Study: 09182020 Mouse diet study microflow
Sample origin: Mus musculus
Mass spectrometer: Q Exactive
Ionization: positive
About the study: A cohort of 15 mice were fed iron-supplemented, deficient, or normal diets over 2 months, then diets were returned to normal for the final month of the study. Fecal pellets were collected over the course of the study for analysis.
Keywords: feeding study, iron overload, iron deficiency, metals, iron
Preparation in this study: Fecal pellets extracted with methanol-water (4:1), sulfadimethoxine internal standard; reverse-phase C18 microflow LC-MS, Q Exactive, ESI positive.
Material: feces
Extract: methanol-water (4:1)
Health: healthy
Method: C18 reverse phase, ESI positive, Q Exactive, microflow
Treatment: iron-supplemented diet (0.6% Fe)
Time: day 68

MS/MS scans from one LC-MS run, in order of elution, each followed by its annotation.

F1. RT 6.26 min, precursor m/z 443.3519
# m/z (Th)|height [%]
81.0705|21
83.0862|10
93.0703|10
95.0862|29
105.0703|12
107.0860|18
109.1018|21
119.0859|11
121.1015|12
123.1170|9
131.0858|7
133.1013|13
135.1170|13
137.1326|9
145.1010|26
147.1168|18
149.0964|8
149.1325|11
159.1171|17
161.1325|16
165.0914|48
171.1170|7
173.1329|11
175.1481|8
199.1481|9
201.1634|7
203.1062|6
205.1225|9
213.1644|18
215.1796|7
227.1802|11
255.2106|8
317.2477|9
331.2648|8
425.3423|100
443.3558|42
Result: Level 3: related to the [M+H-H2O]+ ion of 7alpha-Hydroxycholesterol, CC(C)CCCC(C)C1CCC2C3C(O)C=C4CC(O)CCC4(C)C3CCC12C, with +C2H2O2 (+58.0055 Da). 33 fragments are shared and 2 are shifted. That gives C29H47O3+. Treat the relationship as a lead only.
Annotated peaks: 443.3558 C29H47O3+ (precursor) | 425.3423 C29H45O2+ | 255.2106 C19H27+ | 227.1802 C17H23+ | 215.1796 C16H23+ | 213.1644 C16H21+ | 205.1225 C13H17O2+ | 199.1481 C15H19+ | 175.1481 C13H19+ | 173.1329 C13H17+ | 171.1170 C13H15+ | 165.0914 C10H13O2+ | 161.1325 C12H17+ | 159.1171 C12H15+ | 149.1325 C11H17+ | 145.1010 C11H13+ | 137.1326 C10H17+ | 131.0858 C10H11+ | 123.1170 C9H15+ | 119.0859 C9H11+ | 109.1018 C8H13+ | 107.0860 C8H11+ | 105.0703 C8H9+ | 95.0862 C7H11+ | 93.0703 C7H9+ | 83.0862 C6H11+ | 81.0705 C6H9+

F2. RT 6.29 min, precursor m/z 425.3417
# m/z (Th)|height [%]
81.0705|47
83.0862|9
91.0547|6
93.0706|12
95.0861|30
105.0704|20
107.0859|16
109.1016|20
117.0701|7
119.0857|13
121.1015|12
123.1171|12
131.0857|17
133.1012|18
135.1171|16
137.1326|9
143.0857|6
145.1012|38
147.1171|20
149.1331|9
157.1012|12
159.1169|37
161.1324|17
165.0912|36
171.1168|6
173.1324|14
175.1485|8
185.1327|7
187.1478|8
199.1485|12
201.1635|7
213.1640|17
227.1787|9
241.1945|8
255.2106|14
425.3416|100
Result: Composition C29H45O2+; not identified further. Likely class: Steroids and steroid derivatives. Co-elutes with F1, which gives this ion as a fragment: possibly formed in the source.
Annotated peaks: 425.3416 C29H45O2+ (precursor) | 255.2106 C19H27+ | 213.1640 C16H21+ | 201.1635 C15H21+ | 199.1485 C15H19+ | 187.1478 C14H19+ | 185.1327 C14H17+ | 175.1485 C13H19+ | 173.1324 C13H17+ | 171.1168 C13H15+ | 165.0912 C10H13O2+ | 161.1324 C12H17+ | 159.1169 C12H15+ | 157.1012 C12H13+ | 149.1331 C11H17+ | 145.1012 C11H13+ | 143.0857 C11H11+ | 137.1326 C10H17+ | 131.0857 C10H11+ | 123.1171 C9H15+ | 119.0857 C9H11+ | 117.0701 C9H9+ | 109.1016 C8H13+ | 107.0859 C8H11+ | 105.0704 C8H9+ | 95.0861 C7H11+ | 93.0706 C7H9+ | 91.0547 C7H7+ | 83.0862 C6H11+ | 81.0705 C6H9+

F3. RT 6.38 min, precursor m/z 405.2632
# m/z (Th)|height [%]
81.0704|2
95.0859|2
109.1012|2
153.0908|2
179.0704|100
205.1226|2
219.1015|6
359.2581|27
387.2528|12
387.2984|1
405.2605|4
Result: C24H37O5+; most likely C24H36O5 as [M+H]+. No structure assigned.
Chance of each structure for C24H36O5 [M+H]+: Cc1c(C)c2c(c(C)c1O)C(=O)CC(C)(CCCC(C)CCCC(C)C(=O)O)O2 (in silico), p=13% | other, p=87%
Annotated peaks: 405.2605 C24H37O5+ (precursor) | 359.2581 C23H35O3+ | 219.1015 C13H15O3+ | 179.0704 C10H11O3+

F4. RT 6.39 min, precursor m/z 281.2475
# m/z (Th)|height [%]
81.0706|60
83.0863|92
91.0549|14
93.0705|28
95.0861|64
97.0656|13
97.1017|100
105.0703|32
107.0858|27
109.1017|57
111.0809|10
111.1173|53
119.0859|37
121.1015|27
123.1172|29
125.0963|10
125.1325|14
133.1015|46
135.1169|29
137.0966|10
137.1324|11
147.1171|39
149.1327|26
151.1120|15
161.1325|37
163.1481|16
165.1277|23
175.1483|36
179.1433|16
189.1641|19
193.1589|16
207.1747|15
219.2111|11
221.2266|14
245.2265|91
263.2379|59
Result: Composition C18H33O2+; not identified further.
Annotated peaks: 263.2379 C18H31O+ | 245.2265 C18H29+ | 221.2266 C16H29+ | 219.2111 C16H27+ | 207.1747 C14H23O+ | 193.1589 C13H21O+ | 179.1433 C12H19O+ | 165.1277 C11H17O+ | 163.1481 C12H19+ | 151.1120 C10H15O+ | 149.1327 C11H17+ | 137.1324 C10H17+ | 137.0966 C9H13O+ | 125.1325 C9H17+ | 125.0963 C8H13O+ | 123.1172 C9H15+ | 119.0859 C9H11+ | 111.1173 C8H15+ | 111.0809 C7H11O+ | 109.1017 C8H13+ | 107.0858 C8H11+ | 105.0703 C8H9+ | 97.1017 C7H13+ | 97.0656 C6H9O+ | 95.0861 C7H11+ | 93.0705 C7H9+ | 91.0549 C7H7+ | 83.0863 C6H11+ | 81.0706 C6H9+

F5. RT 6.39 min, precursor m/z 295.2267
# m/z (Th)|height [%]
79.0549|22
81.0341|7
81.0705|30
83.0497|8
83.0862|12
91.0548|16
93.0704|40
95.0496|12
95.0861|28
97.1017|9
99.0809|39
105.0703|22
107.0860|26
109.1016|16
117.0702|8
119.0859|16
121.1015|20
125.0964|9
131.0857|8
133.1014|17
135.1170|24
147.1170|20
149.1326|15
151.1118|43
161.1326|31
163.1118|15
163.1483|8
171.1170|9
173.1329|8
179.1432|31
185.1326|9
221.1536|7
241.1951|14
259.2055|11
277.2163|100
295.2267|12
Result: Composition C18H31O3+; not identified further.
Annotated peaks: 295.2267 C18H31O3+ (precursor) | 277.2163 C18H29O2+ | 259.2055 C18H27O+ | 241.1951 C18H25+ | 221.1536 C14H21O2+ | 179.1432 C12H19O+ | 163.1483 C12H19+ | 163.1118 C11H15O+ | 161.1326 C12H17+ | 151.1118 C10H15O+ | 149.1326 C11H17+ | 131.0857 C10H11+ | 125.0964 C8H13O+ | 119.0859 C9H11+ | 117.0702 C9H9+ | 109.1016 C8H13+ | 107.0860 C8H11+ | 105.0703 C8H9+ | 99.0809 C6H11O+ | 97.1017 C7H13+ | 95.0861 C7H11+ | 95.0496 C6H7O+ | 93.0704 C7H9+ | 91.0548 C7H7+ | 83.0862 C6H11+ | 83.0497 C5H7O+ | 81.0705 C6H9+ | 81.0341 C5H5O+ | 79.0549 C6H7+

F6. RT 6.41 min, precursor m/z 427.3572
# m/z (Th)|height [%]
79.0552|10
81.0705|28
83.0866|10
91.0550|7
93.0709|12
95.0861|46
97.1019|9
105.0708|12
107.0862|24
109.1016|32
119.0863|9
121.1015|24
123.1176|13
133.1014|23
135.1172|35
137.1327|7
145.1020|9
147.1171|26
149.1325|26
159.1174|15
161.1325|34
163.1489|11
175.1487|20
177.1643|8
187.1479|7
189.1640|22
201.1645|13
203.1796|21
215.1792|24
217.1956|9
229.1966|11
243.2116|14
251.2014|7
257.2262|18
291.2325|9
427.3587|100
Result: Composition C29H47O2+; not identified further.
Annotated peaks: 427.3587 C29H47O2+ (precursor) | 291.2325 C19H31O2+ | 251.2014 C16H27O2+ | 243.2116 C18H27+ | 229.1966 C17H25+ | 217.1956 C16H25+ | 215.1792 C16H23+ | 203.1796 C15H23+ | 201.1645 C15H21+ | 189.1640 C14H21+ | 187.1479 C14H19+ | 177.1643 C13H21+ | 175.1487 C13H19+ | 163.1489 C12H19+ | 161.1325 C12H17+ | 159.1174 C12H15+ | 149.1325 C11H17+ | 145.1020 C11H13+ | 137.1327 C10H17+ | 123.1176 C9H15+ | 119.0863 C9H11+ | 109.1016 C8H13+ | 107.0862 C8H11+ | 105.0708 C8H9+ | 97.1019 C7H13+ | 95.0861 C7H11+ | 93.0709 C7H9+ | 91.0550 C7H7+ | 83.0866 C6H11+ | 81.0705 C6H9+ | 79.0552 C6H7+

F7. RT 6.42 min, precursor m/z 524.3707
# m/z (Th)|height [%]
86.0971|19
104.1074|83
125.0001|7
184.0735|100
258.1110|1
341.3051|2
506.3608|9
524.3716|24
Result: lysophosphatidylcholine; LPC 18:0; C26H54NO7P; [M+H]+.
Annotated peaks: 524.3716 C26H55NO7P+ (precursor) | 506.3608 C26H53NO6P+ | 184.0735 C5H15NO4P+ | 125.0001 C2H6O4P+ | 104.1074 C5H14NO+ | 86.0971 C5H12N+

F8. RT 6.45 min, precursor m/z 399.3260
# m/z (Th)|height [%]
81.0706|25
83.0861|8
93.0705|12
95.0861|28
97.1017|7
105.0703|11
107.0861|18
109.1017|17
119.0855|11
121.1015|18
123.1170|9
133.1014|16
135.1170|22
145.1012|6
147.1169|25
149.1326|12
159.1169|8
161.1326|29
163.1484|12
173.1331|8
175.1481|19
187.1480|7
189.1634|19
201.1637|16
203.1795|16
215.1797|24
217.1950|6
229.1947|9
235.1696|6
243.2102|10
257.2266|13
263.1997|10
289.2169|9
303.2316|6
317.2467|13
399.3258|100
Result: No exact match. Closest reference: ChenoDeoxyCholic acid, CC(CCC(=O)O)C1CCC2C3C(O)CC4CC(O)CCC4(C)C3CCC12C ([M+H-2H2O]+ 357.2788), shifted by +42.0470 (+C3H6). (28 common, 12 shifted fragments) That gives C27H43O2+.
Annotated peaks: 399.3258 C27H43O2+ (precursor) | 289.2169 C19H29O2+ | 257.2266 C19H29+ | 235.1696 C15H23O2+ | 217.1950 C16H25+ | 215.1797 C16H23+ | 203.1795 C15H23+ | 201.1637 C15H21+ | 187.1480 C14H19+ | 175.1481 C13H19+ | 173.1331 C13H17+ | 163.1484 C12H19+ | 161.1326 C12H17+ | 159.1169 C12H15+ | 149.1326 C11H17+ | 145.1012 C11H13+ | 123.1170 C9H15+ | 119.0855 C9H11+ | 109.1017 C8H13+ | 107.0861 C8H11+ | 105.0703 C8H9+ | 97.1017 C7H13+ | 95.0861 C7H11+ | 93.0705 C7H9+ | 83.0861 C6H11+ | 81.0706 C6H9+
